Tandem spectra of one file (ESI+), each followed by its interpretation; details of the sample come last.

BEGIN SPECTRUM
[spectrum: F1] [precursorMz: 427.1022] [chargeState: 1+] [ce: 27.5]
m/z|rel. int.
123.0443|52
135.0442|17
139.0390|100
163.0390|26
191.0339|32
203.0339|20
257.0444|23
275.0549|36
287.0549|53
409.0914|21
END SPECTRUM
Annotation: The ion is C22H19O9+.
Peaks:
  m/z 123.0443 C7H7O2+
  m/z 135.0442 C8H7O2+
  m/z 139.0390 C7H7O3+
  m/z 163.0390 C9H7O3+
  m/z 191.0339 C10H7O4+
  m/z 203.0339 C11H7O4+
  m/z 257.0444 C14H9O5+
  m/z 275.0549 C14H11O6+
  m/z 287.0549 C15H11O6+
  m/z 409.0914 C22H17O8+ (loss of H2O)

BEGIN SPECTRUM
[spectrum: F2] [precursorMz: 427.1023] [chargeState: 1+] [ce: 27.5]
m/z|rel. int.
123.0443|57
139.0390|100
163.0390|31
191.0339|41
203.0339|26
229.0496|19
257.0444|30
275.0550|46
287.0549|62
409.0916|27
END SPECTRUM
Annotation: The ion is C22H19O9+.
Peaks:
  m/z 123.0443 C7H7O2+
  m/z 139.0390 C7H7O3+
  m/z 163.0390 C9H7O3+
  m/z 191.0339 C10H7O4+
  m/z 203.0339 C11H7O4+
  m/z 229.0496 C13H9O4+
  m/z 257.0444 C14H9O5+
  m/z 275.0550 C14H11O6+
  m/z 287.0549 C15H11O6+
  m/z 409.0916 C22H17O8+ (loss of H2O)

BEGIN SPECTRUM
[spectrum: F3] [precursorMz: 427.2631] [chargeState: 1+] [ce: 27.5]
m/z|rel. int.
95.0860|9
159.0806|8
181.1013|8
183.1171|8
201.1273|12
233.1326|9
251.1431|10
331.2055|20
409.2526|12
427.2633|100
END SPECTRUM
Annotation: The ion is best explained as C30H35O2+.
Peaks:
  m/z 95.0860 C7H11+
  m/z 159.0806 C11H11O+
  m/z 181.1013 C14H13+
  m/z 183.1171 C14H15+
  m/z 201.1273 C14H17O+
  m/z 233.1326 C18H17+
  m/z 251.1431 C18H19O+
  m/z 331.2055 C24H27O+ (loss of C6H8O)
  m/z 409.2526 C30H33O+ (loss of H2O)
  m/z 427.2633 precursor

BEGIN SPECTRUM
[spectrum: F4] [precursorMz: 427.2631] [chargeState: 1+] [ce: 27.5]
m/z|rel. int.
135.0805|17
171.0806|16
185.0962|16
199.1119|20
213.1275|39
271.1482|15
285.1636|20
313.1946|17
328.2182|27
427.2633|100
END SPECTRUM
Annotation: Ion formula probably C30H35O2+.
Peaks:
  m/z 135.0805 C9H11O+
  m/z 171.0806 C12H11O+
  m/z 185.0962 C13H13O+
  m/z 199.1119 C14H15O+
  m/z 213.1275 C15H17O+
  m/z 271.1482 C21H19+
  m/z 285.1636 C22H21+
  m/z 313.1946 C24H25+
  m/z 328.2182 C25H28+•
  m/z 427.2633 precursor

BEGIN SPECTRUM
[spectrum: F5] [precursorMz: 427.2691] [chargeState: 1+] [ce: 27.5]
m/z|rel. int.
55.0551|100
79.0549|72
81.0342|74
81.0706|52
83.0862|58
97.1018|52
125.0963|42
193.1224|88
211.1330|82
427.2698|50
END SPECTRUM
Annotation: The ion is C23H39O7+.
Peaks:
  m/z 55.0551 C4H7+
  m/z 79.0549 C6H7+
  m/z 81.0342 C5H5O+
  m/z 81.0706 C6H9+
  m/z 83.0862 C6H11+
  m/z 97.1018 C7H13+
  m/z 125.0963 C8H13O+
  m/z 193.1224 C12H17O2+
  m/z 211.1330 C12H19O3+
  m/z 427.2698 precursor

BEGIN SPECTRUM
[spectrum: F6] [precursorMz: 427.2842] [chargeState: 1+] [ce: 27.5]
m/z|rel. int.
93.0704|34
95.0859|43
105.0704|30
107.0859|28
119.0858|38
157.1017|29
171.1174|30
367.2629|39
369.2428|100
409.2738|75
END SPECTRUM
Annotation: The ion is C27H39O4+.
Peaks:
  m/z 93.0704 C7H9+
  m/z 95.0859 C7H11+
  m/z 105.0704 C8H9+
  m/z 107.0859 C8H11+
  m/z 119.0858 C9H11+
  m/z 157.1017 C12H13+
  m/z 171.1174 C13H15+
  m/z 367.2629 C25H35O2+ (loss of C2H4O2)
  m/z 369.2428 C24H33O3+ (loss of C3H6O)
  m/z 409.2738 C27H37O3+ (loss of H2O)

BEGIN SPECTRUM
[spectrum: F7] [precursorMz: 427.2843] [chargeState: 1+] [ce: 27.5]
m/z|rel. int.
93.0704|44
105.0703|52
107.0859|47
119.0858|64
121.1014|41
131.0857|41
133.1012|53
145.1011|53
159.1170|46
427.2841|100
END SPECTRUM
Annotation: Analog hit: 9-acetyl-17-hydroxy-10,14-dimethyl-20-oxahexacyclo[11.9.0.0<2,10>.0<4,9>.0<14, 19>.0<19,21>]docosane | CC(=O)C12CCCCC1CC1C3CC4OC45CC(O)CCC5(C)C3CCC12C | [M+H-H2O]+ | delta +58.0055 | +C2H2O2. 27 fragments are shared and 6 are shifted. Ion formula C27H39O4+. The formula is firmer than the structure.
Peaks:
  m/z 93.0704 C7H9+
  m/z 105.0703 C8H9+
  m/z 107.0859 C8H11+
  m/z 119.0858 C9H11+
  m/z 121.1014 C9H13+
  m/z 131.0857 C10H11+
  m/z 133.1012 C10H13+
  m/z 145.1011 C11H13+
  m/z 159.1170 C12H15+
  m/z 427.2841 precursor

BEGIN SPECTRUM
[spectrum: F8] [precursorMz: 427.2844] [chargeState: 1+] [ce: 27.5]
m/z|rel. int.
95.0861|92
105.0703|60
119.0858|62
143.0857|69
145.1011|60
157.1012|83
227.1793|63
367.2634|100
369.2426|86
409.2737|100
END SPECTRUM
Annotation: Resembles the [M+H-H2O]+ spectrum of 9-acetyl-17-hydroxy-10,14-dimethyl-20-oxahexacyclo[11.9.0.0<2,10>.0<4,9>.0<14, 19>.0<19,21>]docosane (CC(=O)C12CCCCC1CC1C3CC4OC45CC(O)CCC5(C)C3CCC12C, m/z 369.2788); the precursor differs by +C2H2O2. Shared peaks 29, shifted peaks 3. Ion formula C27H39O4+. Treat the relationship as a lead only.
Peaks:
  m/z 95.0861 C7H11+
  m/z 105.0703 C8H9+
  m/z 119.0858 C9H11+
  m/z 143.0857 C11H11+
  m/z 145.1011 C11H13+
  m/z 157.1012 C12H13+
  m/z 227.1793 C17H23+
  m/z 367.2634 C25H35O2+ (loss of C2H4O2)
  m/z 409.2737 C27H37O3+ (loss of H2O)

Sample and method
Organism listed for the study: Schisandra chinensis
Instrument: Q Exactive
Study: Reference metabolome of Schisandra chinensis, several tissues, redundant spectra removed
